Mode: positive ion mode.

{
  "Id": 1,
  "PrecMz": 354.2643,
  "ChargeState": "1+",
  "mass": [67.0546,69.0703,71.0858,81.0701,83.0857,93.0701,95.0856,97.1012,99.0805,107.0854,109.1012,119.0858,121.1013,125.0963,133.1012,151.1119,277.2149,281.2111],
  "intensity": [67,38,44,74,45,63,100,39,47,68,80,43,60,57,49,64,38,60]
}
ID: Composition C20H36NO4+; not identified further. Confidence 0.99. Eluted at 276 s.
Fragment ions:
- 281.2111 = C17H29O3+ (loss of C3H7NO)
- 277.2149 = C18H29O2+ (loss of C2H7NO2)
- 151.1119 = C10H15O+
- 133.1012 = C10H13+
- 125.0963 = C8H13O+
- 121.1013 = C9H13+
- 119.0858 = C9H11+
- 109.1012 = C8H13+
- 107.0854 = C8H11+
- 99.0805 = C6H11O+
- 97.1012 = C7H13+
- 95.0856 = C7H11+
- 93.0701 = C7H9+
- 83.0857 = C6H11+
- 81.0701 = C6H9+
- 71.0858 = C5H11+
- 69.0703 = C5H9+
- 67.0546 = C5H7+

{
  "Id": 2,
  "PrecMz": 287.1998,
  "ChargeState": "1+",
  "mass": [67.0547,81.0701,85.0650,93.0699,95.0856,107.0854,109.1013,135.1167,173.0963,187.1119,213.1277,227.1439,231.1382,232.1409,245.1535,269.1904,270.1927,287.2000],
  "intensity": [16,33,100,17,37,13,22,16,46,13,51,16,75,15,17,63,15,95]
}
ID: Composition C19H27O2+; not identified further. Confidence 0.99. Eluted at 279 s.
Fragment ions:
- 287.2000 = precursor
- 269.1904 = C19H25O+ (loss of H2O)
- 245.1535 = C16H21O2+ (loss of C3H6)
- 231.1382 = C15H19O2+ (loss of C4H8)
- 227.1439 = C16H19O+ (loss of C3H8O)
- 213.1277 = C15H17O+ (loss of C4H10O)
- 187.1119 = C13H15O+
- 173.0963 = C12H13O+
- 135.1167 = C10H15+
- 109.1013 = C8H13+
- 107.0854 = C8H11+
- 95.0856 = C7H11+
- 93.0699 = C7H9+
- 85.0650 = C5H9O+
- 81.0701 = C6H9+
- 67.0547 = C5H7+

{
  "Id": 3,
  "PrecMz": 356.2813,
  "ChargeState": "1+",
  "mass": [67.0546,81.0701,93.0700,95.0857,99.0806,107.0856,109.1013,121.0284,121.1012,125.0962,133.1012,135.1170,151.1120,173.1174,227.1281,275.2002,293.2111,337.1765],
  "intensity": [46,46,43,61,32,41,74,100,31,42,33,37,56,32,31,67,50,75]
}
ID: Composition C20H38NO4+; not identified further. Confidence 0.95. Eluted at 272 s.
Fragment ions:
- 293.2111 = C18H29O3+ (loss of C2H9NO)
- 275.2002 = C18H27O2+ (loss of C2H11NO2)
- 227.1281 = C12H19O4+
- 173.1174 = C9H17O3+
- 151.1120 = C10H15O+
- 135.1170 = C10H15+
- 133.1012 = C10H13+
- 125.0962 = C8H13O+
- 121.1012 = C9H13+
- 121.0284 = C7H5O2+
- 109.1013 = C8H13+
- 107.0856 = C8H11+
- 99.0806 = C6H11O+
- 95.0857 = C7H11+
- 93.0700 = C7H9+
- 81.0701 = C6H9+
- 67.0546 = C5H7+

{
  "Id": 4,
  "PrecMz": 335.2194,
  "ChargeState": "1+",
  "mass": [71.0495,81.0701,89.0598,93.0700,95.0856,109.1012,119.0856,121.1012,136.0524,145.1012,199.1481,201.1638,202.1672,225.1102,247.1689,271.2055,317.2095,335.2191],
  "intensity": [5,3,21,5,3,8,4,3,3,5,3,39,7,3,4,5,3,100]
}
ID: Likely formula C20H30O4 ([M+H]+, ion C20H31O4+). Confidence 0.95. Eluted at 282 s.
Structure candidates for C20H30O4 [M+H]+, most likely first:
- CC(C)C1(O)C=C2C(=O)CC3C(C)(C(=O)O)CCCC3(C)C2CC1: 0.08
- CC1(C(=O)O)CCCC2(C)C3CC4OC(C)(C)C4(O)C=C3CCC12: 0.04
- none of these: 0.88
Fragment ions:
- 335.2191 = precursor
- 317.2095 = C20H29O3+ (loss of H2O)
- 271.2055 = C19H27O+ (loss of CH2O2 + H2O)
- 247.1689 = C16H23O2+ (loss of C4H8O2)
- 201.1638 = C15H21+
- 199.1481 = C15H19+
- 145.1012 = C11H13+
- 121.1012 = C9H13+
- 119.0856 = C9H11+
- 109.1012 = C8H13+
- 95.0856 = C7H11+
- 93.0700 = C7H9+
- 81.0701 = C6H9+
- 71.0495 = C4H7O+

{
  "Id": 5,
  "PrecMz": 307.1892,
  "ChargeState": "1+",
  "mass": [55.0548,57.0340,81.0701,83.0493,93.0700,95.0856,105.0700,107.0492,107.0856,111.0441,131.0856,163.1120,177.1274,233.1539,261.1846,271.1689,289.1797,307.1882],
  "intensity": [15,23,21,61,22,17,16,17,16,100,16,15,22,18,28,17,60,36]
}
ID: Composition C18H27O4+; not identified further. Confidence 0.99. Eluted at 278 s.
Fragment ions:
- 307.1882 = precursor
- 289.1797 = C18H25O3+ (loss of H2O)
- 271.1689 = C18H23O2+ (loss of 2 H2O)
- 261.1846 = C17H25O2+ (loss of CH2O2)
- 233.1539 = C15H21O2+ (loss of C3H6O2)
- 177.1274 = C12H17O+
- 163.1120 = C11H15O+
- 131.0856 = C10H11+
- 111.0441 = C6H7O2+
- 107.0856 = C8H11+
- 107.0492 = C7H7O+
- 105.0700 = C8H9+
- 95.0856 = C7H11+
- 93.0700 = C7H9+
- 83.0493 = C5H7O+
- 81.0701 = C6H9+
- 57.0340 = C3H5O+
- 55.0548 = C4H7+

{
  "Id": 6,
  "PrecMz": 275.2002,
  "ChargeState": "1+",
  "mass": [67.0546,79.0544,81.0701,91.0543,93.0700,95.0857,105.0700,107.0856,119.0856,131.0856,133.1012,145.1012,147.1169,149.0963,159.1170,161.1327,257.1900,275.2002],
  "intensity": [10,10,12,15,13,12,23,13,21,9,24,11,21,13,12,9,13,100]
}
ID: Composition C18H27O2+; not identified further. Class: Fatty Acyls. Confidence 1.00. Eluted at 273 s.
Fragment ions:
- 275.2002 = precursor
- 257.1900 = C18H25O+ (loss of H2O)
- 161.1327 = C12H17+
- 159.1170 = C12H15+
- 149.0963 = C10H13O+
- 147.1169 = C11H15+
- 145.1012 = C11H13+
- 133.1012 = C10H13+
- 131.0856 = C10H11+
- 119.0856 = C9H11+
- 107.0856 = C8H11+
- 105.0700 = C8H9+
- 95.0857 = C7H11+
- 93.0700 = C7H9+
- 91.0543 = C7H7+
- 81.0701 = C6H9+
- 79.0544 = C6H7+
- 67.0546 = C5H7+

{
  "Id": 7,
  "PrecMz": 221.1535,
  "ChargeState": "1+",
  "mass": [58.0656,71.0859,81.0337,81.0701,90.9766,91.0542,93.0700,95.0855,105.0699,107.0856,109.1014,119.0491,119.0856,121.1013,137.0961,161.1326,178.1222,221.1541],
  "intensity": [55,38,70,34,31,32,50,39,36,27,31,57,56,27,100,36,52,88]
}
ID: Composition C14H21O2+; not identified further. Confidence 0.99. Eluted at 277 s.
Fragment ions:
- 221.1541 = precursor
- 161.1326 = C12H17+ (loss of C2H4O2)
- 137.0961 = C9H13O+ (loss of C5H8O)
- 121.1013 = C9H13+
- 119.0856 = C9H11+
- 119.0491 = C8H7O+
- 109.1014 = C8H13+
- 107.0856 = C8H11+
- 105.0699 = C8H9+
- 95.0855 = C7H11+
- 93.0700 = C7H9+
- 91.0542 = C7H7+
- 81.0701 = C6H9+
- 81.0337 = C5H5O+
- 71.0859 = C5H11+

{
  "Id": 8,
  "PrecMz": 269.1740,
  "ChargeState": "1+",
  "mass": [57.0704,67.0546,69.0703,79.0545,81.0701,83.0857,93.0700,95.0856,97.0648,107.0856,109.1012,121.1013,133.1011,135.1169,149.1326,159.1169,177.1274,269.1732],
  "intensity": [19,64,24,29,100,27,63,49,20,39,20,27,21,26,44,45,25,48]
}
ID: Composition C15H25O4+; not identified further. Confidence 1.00. Eluted at 276 s.
Fragment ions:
- 269.1732 = precursor
- 177.1274 = C12H17O+ (loss of C3H8O3)
- 159.1169 = C12H15+
- 149.1326 = C11H17+
- 135.1169 = C10H15+
- 133.1011 = C10H13+
- 121.1013 = C9H13+
- 109.1012 = C8H13+
- 107.0856 = C8H11+
- 97.0648 = C6H9O+
- 95.0856 = C7H11+
- 93.0700 = C7H9+
- 83.0857 = C6H11+
- 81.0701 = C6H9+
- 79.0545 = C6H7+
- 69.0703 = C5H9+
- 67.0546 = C5H7+
- 57.0704 = C4H9+

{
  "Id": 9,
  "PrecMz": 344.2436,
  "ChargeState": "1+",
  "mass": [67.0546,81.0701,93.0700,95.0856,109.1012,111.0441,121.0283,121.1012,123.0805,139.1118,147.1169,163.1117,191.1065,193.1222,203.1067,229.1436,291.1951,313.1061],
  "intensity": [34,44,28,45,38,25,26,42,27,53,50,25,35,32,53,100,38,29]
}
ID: Likely formula C18H30O5 ([M+NH4]+, ion C18H34NO5+). Confidence 0.93. Eluted at 287 s.
Fragment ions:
- 291.1951 = C18H27O3+ (loss of 2 H2O + NH3)
- 229.1436 = C12H21O4+
- 163.1117 = C11H15O+
- 147.1169 = C11H15+
- 139.1118 = C9H15O+
- 123.0805 = C8H11O+
- 121.1012 = C9H13+
- 121.0283 = C7H5O2+
- 111.0441 = C6H7O2+
- 109.1012 = C8H13+
- 95.0856 = C7H11+
- 93.0700 = C7H9+
- 81.0701 = C6H9+
- 67.0546 = C5H7+

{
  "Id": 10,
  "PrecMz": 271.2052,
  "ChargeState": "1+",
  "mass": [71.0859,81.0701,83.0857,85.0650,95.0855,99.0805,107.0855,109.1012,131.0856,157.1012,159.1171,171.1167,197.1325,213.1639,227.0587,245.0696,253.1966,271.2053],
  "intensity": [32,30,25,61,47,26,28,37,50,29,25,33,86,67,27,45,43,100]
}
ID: Composition C19H27O+; not identified further. Confidence 1.00. Eluted at 287 s.
Fragment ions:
- 271.2053 = precursor
- 253.1966 = C19H25+ (loss of H2O)
- 213.1639 = C16H21+ (loss of C3H6O)
- 197.1325 = C15H17+ (loss of C4H10O)
- 171.1167 = C13H15+
- 159.1171 = C12H15+
- 157.1012 = C12H13+
- 131.0856 = C10H11+
- 109.1012 = C8H13+
- 107.0855 = C8H11+
- 99.0805 = C6H11O+
- 95.0855 = C7H11+
- 85.0650 = C5H9O+
- 83.0857 = C6H11+
- 81.0701 = C6H9+
- 71.0859 = C5H11+

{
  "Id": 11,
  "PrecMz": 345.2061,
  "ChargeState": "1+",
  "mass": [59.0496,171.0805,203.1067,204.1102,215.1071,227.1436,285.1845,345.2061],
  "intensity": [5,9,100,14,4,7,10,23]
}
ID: Likely formula C21H28O4 ([M+H]+, ion C21H29O4+). Class: Prenol lipids. Confidence 0.94. Eluted at 284 s.
Structure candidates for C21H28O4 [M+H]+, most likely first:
- Methyl 15-hydroxy-7-oxodehydroabietate, COC(=O)C1(C)CCCC2(C)c3ccc(C(C)(C)O)cc3C(=O)CC12: 0.38
- COC(=O)C1(C)CCCC2(C)c3cc(OC)c(C(C)=O)cc3CCC12: 0.27
- COC(=O)C1(C)CCCC2(C)c3cc(O)c(C(C)C)cc3C(=O)CC12: 0.05
- none of these: 0.30
Fragment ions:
- 345.2061 = precursor
- 285.1845 = C19H25O2+ (loss of C2H4O2)
- 227.1436 = C16H19O+
- 215.1071 = C14H15O2+
- 203.1067 = C13H15O2+
- 171.0805 = C12H11O+
- 59.0496 = C3H7O+

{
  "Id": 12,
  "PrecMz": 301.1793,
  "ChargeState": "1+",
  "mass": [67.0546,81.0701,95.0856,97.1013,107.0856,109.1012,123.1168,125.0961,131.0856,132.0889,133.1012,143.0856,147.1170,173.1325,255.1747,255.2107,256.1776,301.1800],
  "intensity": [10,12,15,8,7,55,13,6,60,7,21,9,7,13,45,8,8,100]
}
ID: Likely formula C19H24O3 ([M+H]+, ion C19H25O3+). Class: Prenol lipids. Confidence 0.95. Eluted at 285 s.
Structure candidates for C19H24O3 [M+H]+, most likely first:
- Angustanoic acid G, CC(=O)c1ccc2c(c1)CCC1C(C)(C(=O)O)CCCC21C: 0.49
- none of these: 0.51
Fragment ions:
- 301.1800 = precursor
- 255.1747 = C18H23O+ (loss of CH2O2)
- 173.1325 = C13H17+
- 147.1170 = C11H15+
- 143.0856 = C11H11+
- 133.1012 = C10H13+
- 131.0856 = C10H11+
- 125.0961 = C8H13O+
- 123.1168 = C9H15+
- 109.1012 = C8H13+
- 107.0856 = C8H11+
- 97.1013 = C7H13+
- 95.0856 = C7H11+
- 81.0701 = C6H9+
- 67.0546 = C5H7+

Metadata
Organism: Mus musculus
Instrument: Q Exactive
Study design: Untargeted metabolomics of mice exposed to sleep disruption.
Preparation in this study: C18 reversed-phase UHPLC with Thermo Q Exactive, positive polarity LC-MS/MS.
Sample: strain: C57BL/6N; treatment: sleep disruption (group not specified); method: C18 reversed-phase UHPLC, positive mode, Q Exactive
Dataset: ONR MouseStudy
